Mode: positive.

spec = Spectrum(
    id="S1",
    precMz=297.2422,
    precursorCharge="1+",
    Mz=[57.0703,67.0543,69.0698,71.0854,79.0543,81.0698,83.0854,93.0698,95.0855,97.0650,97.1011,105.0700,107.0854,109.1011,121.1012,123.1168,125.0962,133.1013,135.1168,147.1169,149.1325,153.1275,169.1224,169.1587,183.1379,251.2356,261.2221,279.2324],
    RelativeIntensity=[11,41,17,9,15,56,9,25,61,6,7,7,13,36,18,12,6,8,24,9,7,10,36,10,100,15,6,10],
    label=["C4H9+","C5H7+","C5H9+","C5H11+","C6H7+","C6H9+","C6H11+","C7H9+","C7H11+","C6H9O+","C7H13+","C8H9+ loss of C10H24O3","C8H11+ loss of C10H22O3","C8H13+ loss of C10H20O3","C9H13+ loss of C9H20O3","C9H15+ loss of C9H18O3","C8H13O+ loss of C10H20O2","C10H13+ loss of C8H20O3","C10H15+ loss of C8H18O3","C11H15+ loss of C7H18O3","C11H17+ loss of C7H16O3","C10H17O+ loss of C8H16O2","C10H17O2+ loss of C8H16O","C11H21O+ loss of C7H12O2","C11H19O2+ loss of C7H14O","C17H31O+ loss of CH2O2","C18H29O+ loss of 2 H2O","C18H31O2+ loss of H2O"]
)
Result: Ion formula C18H33O3+; adduct and structure open. Estimated probability 1.00. Eluted at 11.4 min.

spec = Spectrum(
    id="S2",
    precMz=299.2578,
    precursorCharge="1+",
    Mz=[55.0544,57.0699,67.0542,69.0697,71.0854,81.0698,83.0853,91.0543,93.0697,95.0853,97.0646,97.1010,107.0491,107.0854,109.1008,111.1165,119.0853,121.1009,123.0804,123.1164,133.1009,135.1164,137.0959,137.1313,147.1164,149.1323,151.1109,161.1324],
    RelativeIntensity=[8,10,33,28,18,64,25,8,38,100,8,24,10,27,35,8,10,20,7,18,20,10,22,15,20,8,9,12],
    label=["C4H7+","C4H9+","C5H7+","C5H9+","C5H11+","C6H9+","C6H11+","C7H7+","C7H9+","C7H11+","C6H9O+","C7H13+","","C8H11+ loss of C10H24O3","C8H13+ loss of C10H22O3","C8H15+ loss of C10H20O3","C9H11+ loss of C9H24O3","C9H13+ loss of C9H22O3","C8H11O+ loss of C10H24O2","C9H15+ loss of C9H20O3","C10H13+ loss of C8H22O3","C10H15+ loss of C8H20O3","C9H13O+ loss of C9H22O2","C10H17+ loss of C8H18O3","C11H15+ loss of C7H20O3","C11H17+ loss of C7H18O3","C10H15O+ loss of C8H20O2","C12H17+ loss of C6H18O3"]
)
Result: Level 3: related to FA 18:2, with +H2O (+18.0106 Da). That gives C18H35O3+. Reads as water added: a hydrated form, or a less dehydrated ion of the same compound. The scaffold is a hypothesis. Eluted at 10.7 min.

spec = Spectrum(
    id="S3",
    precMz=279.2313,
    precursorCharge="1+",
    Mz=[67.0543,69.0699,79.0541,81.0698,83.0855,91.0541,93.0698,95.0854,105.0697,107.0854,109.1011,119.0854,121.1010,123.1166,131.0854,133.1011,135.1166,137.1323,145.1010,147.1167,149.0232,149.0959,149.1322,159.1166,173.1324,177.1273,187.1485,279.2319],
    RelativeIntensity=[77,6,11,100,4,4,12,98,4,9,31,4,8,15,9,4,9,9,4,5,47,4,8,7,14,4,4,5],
    label=["C5H7+","C5H9+","C6H7+","C6H9+ loss of C12H22O2","C6H11+ loss of C12H20O2","","C7H9+ loss of C11H22O2","C7H11+ loss of C11H20O2","","C8H11+ loss of C10H20O2","C8H13+ loss of C10H18O2","C9H11+ loss of C9H20O2","C9H13+ loss of C9H18O2","C9H15+ loss of C9H16O2","C10H11+ loss of C8H20O2","C10H13+ loss of C8H18O2","C10H15+ loss of C8H16O2","C10H17+ loss of C8H14O2","C11H13+ loss of C7H18O2","C11H15+ loss of C7H16O2","","","C11H17+ loss of C7H14O2","","","","","C18H31O2+ (precursor)"]
)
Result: Ion formula C18H31O2+; adduct and structure open. Estimated probability 1.00. Eluted at 11.1 min.

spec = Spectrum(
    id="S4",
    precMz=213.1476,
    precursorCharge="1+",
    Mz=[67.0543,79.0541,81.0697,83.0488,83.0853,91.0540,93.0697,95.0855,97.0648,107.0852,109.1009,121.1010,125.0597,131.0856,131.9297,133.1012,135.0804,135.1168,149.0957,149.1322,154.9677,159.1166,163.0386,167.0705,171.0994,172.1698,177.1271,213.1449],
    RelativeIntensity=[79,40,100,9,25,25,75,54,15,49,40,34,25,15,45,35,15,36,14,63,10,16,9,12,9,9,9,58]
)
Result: No confident match or formula. Eluted at 10.8 min.

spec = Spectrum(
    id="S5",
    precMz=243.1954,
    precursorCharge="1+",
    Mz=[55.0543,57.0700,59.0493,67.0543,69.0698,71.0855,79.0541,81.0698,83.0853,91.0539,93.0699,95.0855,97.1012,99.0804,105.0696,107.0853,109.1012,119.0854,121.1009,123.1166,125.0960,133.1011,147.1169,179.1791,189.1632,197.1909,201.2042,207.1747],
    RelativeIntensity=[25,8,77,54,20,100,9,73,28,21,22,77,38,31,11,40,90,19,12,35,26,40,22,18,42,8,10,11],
    label=["C4H7+ loss of C10H20O3","C4H9+ loss of C10H18O3","C3H7O+ loss of C11H20O2","C5H7+ loss of C9H20O3","C5H9+ loss of C9H18O3","C5H11+ loss of C9H16O3","C6H7+ loss of C8H20O3","C6H9+ loss of C8H18O3","C6H11+ loss of C8H16O3","C7H7+ loss of C7H20O3","C7H9+ loss of C7H18O3","C7H11+ loss of C7H16O3","C7H13+ loss of C7H14O3","C6H11O+ loss of C8H16O2","C8H9+ loss of C6H18O3","C8H11+ loss of C6H16O3","C8H13+ loss of C6H14O3","C9H11+ loss of C5H16O3","C9H13+ loss of C5H14O3","C9H15+ loss of C5H12O3","C8H13O+ loss of C6H14O2","C10H13+ loss of C4H14O3","C11H15+ loss of C3H12O3","","C14H21+ loss of 3 H2O","","",""]
)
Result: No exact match. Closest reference: FA 18:1;O2 ([M+H-H2O]+ 297.2424), shifted by -54.0470 (-C4H6). Ion formula C14H27O3+. The formula is firmer than the structure. Eluted at 10.7 min.

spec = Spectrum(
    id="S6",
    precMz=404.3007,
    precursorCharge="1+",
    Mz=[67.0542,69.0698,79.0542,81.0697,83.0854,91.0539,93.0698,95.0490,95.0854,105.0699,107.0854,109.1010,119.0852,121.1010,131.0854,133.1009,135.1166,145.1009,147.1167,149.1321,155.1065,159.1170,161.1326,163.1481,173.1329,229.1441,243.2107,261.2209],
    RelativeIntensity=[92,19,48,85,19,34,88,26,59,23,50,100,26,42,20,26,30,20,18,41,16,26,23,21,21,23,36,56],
    label=["C5H7+","C5H9+","C6H7+","C6H9+","C6H11+","C7H7+","C7H9+","C6H7O+","C7H11+","C8H9+","C8H11+","C8H13+","C9H11+","C9H13+","C10H11+","C10H13+","C10H15+","C11H13+","C11H15+","C11H17+","C9H15O2+","C12H15+","C12H17+","C12H19+","C13H17+","C12H21O4+ loss of C9H21NO2","C18H27+ loss of C3H15NO6","C18H29O+ loss of C3H13NO5"]
)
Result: C21H42NO6+; most likely C21H38O6 as [M+NH4]+. No structure assigned. Estimated probability 0.99. Eluted at 10.8 min.

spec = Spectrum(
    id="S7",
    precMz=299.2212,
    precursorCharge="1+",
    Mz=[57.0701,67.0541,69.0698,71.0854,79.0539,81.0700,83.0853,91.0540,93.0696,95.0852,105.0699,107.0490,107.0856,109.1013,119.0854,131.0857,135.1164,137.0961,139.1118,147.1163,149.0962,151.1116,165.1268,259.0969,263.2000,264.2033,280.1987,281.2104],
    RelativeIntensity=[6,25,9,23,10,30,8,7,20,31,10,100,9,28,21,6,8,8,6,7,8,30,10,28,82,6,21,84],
    label=["C4H9+","C5H7+","C5H9+","C5H11+","C6H7+","C6H9+","C6H11+","C7H7+","C7H9+","C7H11+","C8H9+ loss of C9H22O4","C7H7O+ loss of C10H24O3","C8H11+ loss of C9H20O4","C8H13+ loss of C9H18O4","C9H11+ loss of C8H20O4","C10H11+ loss of C7H20O4","C10H15+ loss of C7H16O4","C9H13O+ loss of C8H18O3","C9H15O+ loss of C8H16O3","C11H15+ loss of C6H16O4","C10H13O+ loss of C7H18O3","C10H15O+ loss of C7H16O3","C11H17O+ loss of C6H14O3","","C17H27O2+ loss of 2 H2O","","","C17H29O3+ loss of H2O"]
)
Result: C17H31O4+; most likely C17H30O4 as [M+H]+. No structure assigned. Estimated probability 0.81. Eluted at 10.6 min.

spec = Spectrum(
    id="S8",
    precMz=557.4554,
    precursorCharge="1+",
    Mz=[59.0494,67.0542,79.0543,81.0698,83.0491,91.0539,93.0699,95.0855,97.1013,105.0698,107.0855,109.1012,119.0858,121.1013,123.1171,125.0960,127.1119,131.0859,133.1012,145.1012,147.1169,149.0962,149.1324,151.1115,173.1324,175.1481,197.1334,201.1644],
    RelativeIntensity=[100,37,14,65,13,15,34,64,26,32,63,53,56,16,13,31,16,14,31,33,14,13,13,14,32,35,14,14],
    label=["C3H7O+","C5H7+","C6H7+","C6H9+","C5H7O+","C7H7+","C7H9+","C7H11+","C7H13+","C8H9+","C8H11+","C8H13+","C9H11+","C9H13+","C9H15+","C8H13O+","C8H15O+","C10H11+","C10H13+","C11H13+","C11H15+","C10H13O+","C11H17+","C10H15O+","C13H17+","C13H19+","","C15H21+"]
)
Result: Ion formula C36H61O4+; adduct and structure open. Estimated probability 1.00. Eluted at 11.1 min.

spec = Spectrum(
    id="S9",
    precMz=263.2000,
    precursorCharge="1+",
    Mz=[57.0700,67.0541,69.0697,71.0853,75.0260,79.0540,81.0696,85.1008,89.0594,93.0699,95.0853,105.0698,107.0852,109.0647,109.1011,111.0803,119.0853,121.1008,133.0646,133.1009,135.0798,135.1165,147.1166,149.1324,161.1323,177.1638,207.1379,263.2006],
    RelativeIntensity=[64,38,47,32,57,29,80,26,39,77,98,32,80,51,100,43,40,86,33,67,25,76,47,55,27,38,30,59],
    label=["C4H9+","C5H7+ loss of C12H20O2","C5H9+ loss of C12H18O2","C5H11+ loss of C12H16O2","","C6H7+ loss of C11H20O2","C6H9+ loss of C11H18O2","C6H13+ loss of C11H14O2","","C7H9+ loss of C10H18O2","C7H11+ loss of C10H16O2","C8H9+ loss of C9H18O2","C8H11+ loss of C9H16O2","C7H9O+ loss of C10H18O","C8H13+ loss of C9H14O2","C7H11O+ loss of C10H16O","C9H11+ loss of C8H16O2","C9H13+ loss of C8H14O2","C9H9O+ loss of C8H18O","C10H13+ loss of C7H14O2","C9H11O+ loss of C8H16O","C10H15+ loss of C7H12O2","C11H15+ loss of C6H12O2","C11H17+ loss of C6H10O2","C12H17+ loss of C5H10O2","C13H21+ loss of C4H6O2","C13H19O2+ loss of C4H8","C17H27O2+ (precursor)"]
)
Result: Ion formula C17H27O2+; adduct and structure open. Estimated probability 1.00. Eluted at 10.8 min.

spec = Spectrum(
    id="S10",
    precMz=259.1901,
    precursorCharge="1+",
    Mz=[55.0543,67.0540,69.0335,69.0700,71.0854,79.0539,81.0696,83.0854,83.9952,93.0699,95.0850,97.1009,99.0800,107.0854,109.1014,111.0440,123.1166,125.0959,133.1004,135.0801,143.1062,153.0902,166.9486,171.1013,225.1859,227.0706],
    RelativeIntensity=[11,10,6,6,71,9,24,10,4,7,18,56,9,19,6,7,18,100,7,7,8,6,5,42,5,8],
    label=["C4H7+","C5H7+ loss of C9H20O4","C4H5O+ loss of C10H22O3","C5H9+ loss of C9H18O4","C5H11+ loss of C9H16O4","C6H7+ loss of C8H20O4","C6H9+ loss of C8H18O4","C6H11+ loss of C8H16O4","","C7H9+ loss of C7H18O4","C7H11+ loss of C7H16O4","C7H13+ loss of C7H14O4","C6H11O+ loss of C8H16O3","C8H11+ loss of C6H16O4","C8H13+ loss of C6H14O4","C6H7O2+ loss of C8H20O2","C9H15+ loss of C5H12O4","C8H13O+ loss of C6H14O3","C10H13+ loss of C4H14O4","C9H11O+ loss of C5H16O3","C8H15O2+ loss of C6H12O2","","","C9H15O3+ loss of C5H12O","",""]
)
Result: C14H27O4+; most likely C14H26O4 as [M+H]+. No structure assigned. Estimated probability 0.94. Eluted at 10.8 min.
Ranked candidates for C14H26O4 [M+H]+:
- 9-(3-methylbutoxy)-9-oxononanoic acid, CC(C)CCOC(=O)CCCCCCCC(=O)O: 34%
- 9-oxo-9-pentoxynonanoic acid, CCCCCOC(=O)CCCCCCCC(=O)O: 14%
- 8-hexanoyloxyoctanoic acid, CCCCCC(=O)OCCCCCCCC(=O)O (in silico): 4%
- something else: 48%

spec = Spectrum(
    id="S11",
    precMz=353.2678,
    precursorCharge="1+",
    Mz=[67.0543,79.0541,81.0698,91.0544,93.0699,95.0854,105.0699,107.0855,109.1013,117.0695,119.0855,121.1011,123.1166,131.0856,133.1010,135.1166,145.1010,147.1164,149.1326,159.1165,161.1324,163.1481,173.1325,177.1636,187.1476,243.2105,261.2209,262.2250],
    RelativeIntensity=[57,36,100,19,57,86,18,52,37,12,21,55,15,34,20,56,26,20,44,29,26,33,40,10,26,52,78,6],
    label=["C5H7+","C6H7+","C6H9+","C7H7+","C7H9+","C7H11+","C8H9+","C8H11+","C8H13+","C9H9+","C9H11+","C9H13+","C9H15+","C10H11+","C10H13+","C10H15+","C11H13+","C11H15+","C11H17+","C12H15+ loss of C9H22O4","C12H17+ loss of C9H20O4","C12H19+ loss of C9H18O4","C13H17+ loss of C8H20O4","C13H21+ loss of C8H16O4","C14H19+ loss of C7H18O4","C18H27+ loss of C3H10O4","C18H29O+ loss of C3H8O3",""]
)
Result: Lipid MG 18:3 (C21H36O4, [M+H]+); chains and positions are not fixed. Estimated probability 0.93. Eluted at 11.3 min.

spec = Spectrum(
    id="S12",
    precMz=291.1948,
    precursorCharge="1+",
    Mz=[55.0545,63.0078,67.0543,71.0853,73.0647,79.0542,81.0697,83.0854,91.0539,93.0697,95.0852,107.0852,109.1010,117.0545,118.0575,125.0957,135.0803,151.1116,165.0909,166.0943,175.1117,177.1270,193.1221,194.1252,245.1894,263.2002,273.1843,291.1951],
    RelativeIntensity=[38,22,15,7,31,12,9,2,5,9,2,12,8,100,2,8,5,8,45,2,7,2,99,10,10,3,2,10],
    label=["C4H7+","CH3O3+","C5H7+","C5H11+","C4H9O+","C6H7+","C6H9+","","C7H7+","C7H9+ loss of C11H18O3","","C8H11+ loss of C10H16O3","C8H13+ loss of C10H14O3","C5H9O3+ loss of C13H18","","C8H13O+ loss of C10H14O2","C9H11O+ loss of C9H16O2","C10H15O+ loss of C8H12O2","C10H13O2+ loss of C8H14O","","C12H15O+ loss of C6H12O2","","C12H17O2+ loss of C6H10O","","C17H25O+ loss of CH2O2","","","C18H27O3+ (precursor)"]
)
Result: Ion formula C18H27O3+; adduct and structure open. Estimated probability 0.94. Eluted at 11.0 min.

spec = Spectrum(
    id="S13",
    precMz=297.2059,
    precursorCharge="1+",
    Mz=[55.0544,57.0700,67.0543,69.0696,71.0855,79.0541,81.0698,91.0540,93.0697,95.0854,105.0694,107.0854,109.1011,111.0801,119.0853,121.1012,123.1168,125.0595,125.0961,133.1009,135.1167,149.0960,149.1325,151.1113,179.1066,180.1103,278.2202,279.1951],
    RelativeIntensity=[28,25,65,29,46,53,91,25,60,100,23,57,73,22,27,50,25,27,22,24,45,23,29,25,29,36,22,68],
    label=["C4H7+","C4H9+","C5H7+","C5H9+","C5H11+","C6H7+","C6H9+","C7H7+","C7H9+","C7H11+","C8H9+ loss of C9H20O4","C8H11+ loss of C9H18O4","C8H13+ loss of C9H16O4","C7H11O+ loss of C10H18O3","C9H11+ loss of C8H18O4","C9H13+ loss of C8H16O4","C9H15+ loss of C8H14O4","C7H9O2+ loss of C10H20O2","C8H13O+ loss of C9H16O3","C10H13+ loss of C7H16O4","C10H15+ loss of C7H14O4","C10H13O+ loss of C7H16O3","C11H17+ loss of C6H12O4","C10H15O+ loss of C7H14O3","","","","C17H27O3+ loss of H2O"]
)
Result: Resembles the [M+H]+ spectrum of FA 18:3;O (m/z 295.2268); the precursor differs by +O -CH2. Ion C17H29O4+, neutral C17H28O4. Treat the relationship as a lead only. Eluted at 10.8 min.

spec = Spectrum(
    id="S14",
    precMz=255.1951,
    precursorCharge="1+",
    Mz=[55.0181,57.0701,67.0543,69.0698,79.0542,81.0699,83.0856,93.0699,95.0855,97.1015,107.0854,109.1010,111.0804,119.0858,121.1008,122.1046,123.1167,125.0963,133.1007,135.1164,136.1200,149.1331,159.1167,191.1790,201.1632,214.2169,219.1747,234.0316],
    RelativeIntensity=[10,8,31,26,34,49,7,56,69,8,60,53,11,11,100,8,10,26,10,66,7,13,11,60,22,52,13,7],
    label=["C3H3O+","C4H9+ loss of C11H18O3","C5H7+ loss of C10H20O3","C5H9+ loss of C10H18O3","C6H7+ loss of C9H20O3","C6H9+ loss of C9H18O3","C6H11+ loss of C9H16O3","C7H9+ loss of C8H18O3","C7H11+ loss of C8H16O3","C7H13+ loss of C8H14O3","C8H11+ loss of C7H16O3","C8H13+ loss of C7H14O3","C7H11O+ loss of C8H16O2","C9H11+ loss of C6H16O3","C9H13+ loss of C6H14O3","","C9H15+ loss of C6H12O3","C8H13O+ loss of C7H14O2","C10H13+ loss of C5H14O3","C10H15+ loss of C5H12O3","","C11H17+ loss of C4H10O3","C12H15+ loss of C3H12O3","","C15H21+ loss of 3 H2O","","C15H23O+ loss of 2 H2O",""]
)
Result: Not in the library, but it fragments like FA 18:2;O offset by -42.0470 = -C3H6. Ion C15H27O3+, neutral C15H26O3. The scaffold is a hypothesis. Eluted at 10.8 min.

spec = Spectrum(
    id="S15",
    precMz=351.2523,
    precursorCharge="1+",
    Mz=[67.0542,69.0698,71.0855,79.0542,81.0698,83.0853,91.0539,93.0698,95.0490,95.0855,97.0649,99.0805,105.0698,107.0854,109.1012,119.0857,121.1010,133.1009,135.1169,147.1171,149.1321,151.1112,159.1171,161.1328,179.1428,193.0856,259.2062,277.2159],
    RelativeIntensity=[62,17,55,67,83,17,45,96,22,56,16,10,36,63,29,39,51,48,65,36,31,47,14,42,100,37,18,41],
    label=["C5H7+","C5H9+","C5H11+","C6H7+","C6H9+","C6H11+","C7H7+","C7H9+","C6H7O+","C7H11+","C6H9O+","C6H11O+","C8H9+","C8H11+","C8H13+","C9H11+","C9H13+","C10H13+","C10H15+","C11H15+","C11H17+","C10H15O+","C12H15+ loss of C9H20O4","C12H17+ loss of C9H18O4","C12H19O+ loss of C9H16O3","C11H13O3+ loss of C10H22O","C18H27O+ loss of C3H8O3","C18H29O2+ loss of C3H6O2"]
)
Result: Ion formula C21H35O4+; adduct and structure open. Estimated probability 1.00. Eluted at 10.7 min.

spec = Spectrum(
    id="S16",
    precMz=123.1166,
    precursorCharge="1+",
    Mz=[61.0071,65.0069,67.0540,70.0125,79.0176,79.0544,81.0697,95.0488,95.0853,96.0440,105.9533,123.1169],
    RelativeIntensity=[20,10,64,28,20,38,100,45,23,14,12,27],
    label=["","","C5H7+ loss of C4H8","","","C6H7+ loss of C3H8","C6H9+ loss of C3H6","","C7H11+ loss of C2H4","","","C9H15+ (precursor)"]
)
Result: Ion formula C9H15+; adduct and structure open. Estimated probability 1.00. Eluted at 11.1 min.

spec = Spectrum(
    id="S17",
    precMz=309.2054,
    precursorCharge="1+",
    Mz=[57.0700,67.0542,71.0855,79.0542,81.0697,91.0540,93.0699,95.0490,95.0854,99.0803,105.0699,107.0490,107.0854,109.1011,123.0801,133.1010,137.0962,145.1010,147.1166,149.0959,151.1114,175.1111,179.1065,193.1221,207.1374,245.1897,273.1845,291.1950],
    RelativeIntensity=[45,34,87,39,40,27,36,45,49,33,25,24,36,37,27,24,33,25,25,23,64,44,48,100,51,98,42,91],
    label=["C4H9+","C5H7+","C5H11+","C6H7+","C6H9+","C7H7+","C7H9+","C6H7O+","C7H11+","C6H11O+","C8H9+","C7H7O+","C8H11+","C8H13+","C8H11O+ loss of C10H18O3","C10H13+ loss of C8H16O4","C9H13O+ loss of C9H16O3","C11H13+ loss of C7H16O4","C11H15+ loss of C7H14O4","C10H13O+ loss of C8H16O3","C10H15O+ loss of C8H14O3","C12H15O+ loss of C6H14O3","C11H15O2+ loss of C7H14O2","C12H17O2+ loss of C6H12O2","C13H19O2+ loss of C5H10O2","C17H25O+ loss of CH2O2 + H2O","C18H25O2+ loss of 2 H2O","C18H27O3+ loss of H2O"]
)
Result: Ion formula C18H29O4+; adduct and structure open. Estimated probability 0.99. Eluted at 10.7 min.

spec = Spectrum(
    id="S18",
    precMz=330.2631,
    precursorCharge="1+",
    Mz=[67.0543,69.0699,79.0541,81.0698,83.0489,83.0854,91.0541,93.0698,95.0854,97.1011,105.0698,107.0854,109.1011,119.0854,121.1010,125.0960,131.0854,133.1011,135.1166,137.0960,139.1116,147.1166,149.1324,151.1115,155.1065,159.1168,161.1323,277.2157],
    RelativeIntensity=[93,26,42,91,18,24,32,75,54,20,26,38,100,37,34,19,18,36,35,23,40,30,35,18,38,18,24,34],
    label=["C5H7+","C5H9+","C6H7+","C6H9+","C5H7O+","C6H11+","C7H7+","C7H9+","C7H11+","C7H13+","C8H9+","C8H11+","C8H13+","C9H11+","C9H13+","C8H13O+","C10H11+ loss of C8H25NO4","C10H13+ loss of C8H23NO4","C10H15+ loss of C8H21NO4","C9H13O+ loss of C9H23NO3","C9H15O+ loss of C9H21NO3","C11H15+ loss of C7H21NO4","C11H17+ loss of C7H19NO4","C10H15O+ loss of C8H21NO3","C9H15O2+ loss of C9H21NO2","C12H15+ loss of C6H21NO4","C12H17+ loss of C6H19NO4","C18H29O2+ loss of 2 H2O + NH3"]
)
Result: C18H36NO4+; most likely C18H32O4 as [M+NH4]+. No structure assigned. Estimated probability 0.97. Eluted at 10.6 min.

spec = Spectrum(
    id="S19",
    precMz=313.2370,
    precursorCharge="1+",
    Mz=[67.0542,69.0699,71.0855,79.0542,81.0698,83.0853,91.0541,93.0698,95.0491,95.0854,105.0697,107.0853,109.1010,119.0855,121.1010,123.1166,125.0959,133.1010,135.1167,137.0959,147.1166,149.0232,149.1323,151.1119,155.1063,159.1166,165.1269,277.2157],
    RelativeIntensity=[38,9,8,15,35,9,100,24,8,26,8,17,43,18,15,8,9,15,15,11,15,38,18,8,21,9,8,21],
    label=["C5H7+","C5H9+","C5H11+","C6H7+","C6H9+","C6H11+","C7H7+","C7H9+","C6H7O+","C7H11+","C8H9+","C8H11+","C8H13+","C9H11+ loss of C9H22O4","C9H13+ loss of C9H20O4","C9H15+ loss of C9H18O4","C8H13O+ loss of C10H20O3","C10H13+ loss of C8H20O4","C10H15+ loss of C8H18O4","C9H13O+ loss of C9H20O3","C11H15+ loss of C7H18O4","","C11H17+ loss of C7H16O4","C10H15O+ loss of C8H18O3","C9H15O2+ loss of C9H18O2","C12H15+ loss of C6H18O4","C11H17O+ loss of C7H16O3","C18H29O2+ loss of 2 H2O"]
)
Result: Ion formula C18H33O4+; adduct and structure open. Estimated probability 1.00. Eluted at 10.7 min.

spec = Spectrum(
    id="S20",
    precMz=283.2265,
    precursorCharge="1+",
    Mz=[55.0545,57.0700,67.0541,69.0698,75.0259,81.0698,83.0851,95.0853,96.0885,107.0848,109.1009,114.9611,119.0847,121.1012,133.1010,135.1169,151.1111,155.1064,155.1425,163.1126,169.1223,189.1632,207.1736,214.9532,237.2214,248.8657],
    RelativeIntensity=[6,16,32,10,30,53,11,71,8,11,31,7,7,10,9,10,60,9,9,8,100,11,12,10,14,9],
    label=["C4H7+","C4H9+","C5H7+","C5H9+","","C6H9+","C6H11+","C7H11+ loss of C10H20O3","","C8H11+ loss of C9H20O3","C8H13+ loss of C9H18O3","","C9H11+ loss of C8H20O3","C9H13+ loss of C8H18O3","C10H13+ loss of C7H18O3","C10H15+ loss of C7H16O3","C10H15O+ loss of C7H16O2","C9H15O2+ loss of C8H16O","C10H19O+ loss of C7H12O2","","C10H17O2+ loss of C7H14O","C14H21+ loss of C3H10O3","C14H23O+ loss of C3H8O2","","C16H29O+ loss of CH2O2",""]
)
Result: Ion formula C17H31O3+; adduct and structure open. Estimated probability 0.99. Eluted at 11.1 min.

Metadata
The study covers: Bacteria, Fungi
Acquired on: Q Exactive Plus
This injection: method: reverse phase LC-MS/MS, Q Exactive Plus; material: wood shavings extract; extract: 50% methanol soak
Project: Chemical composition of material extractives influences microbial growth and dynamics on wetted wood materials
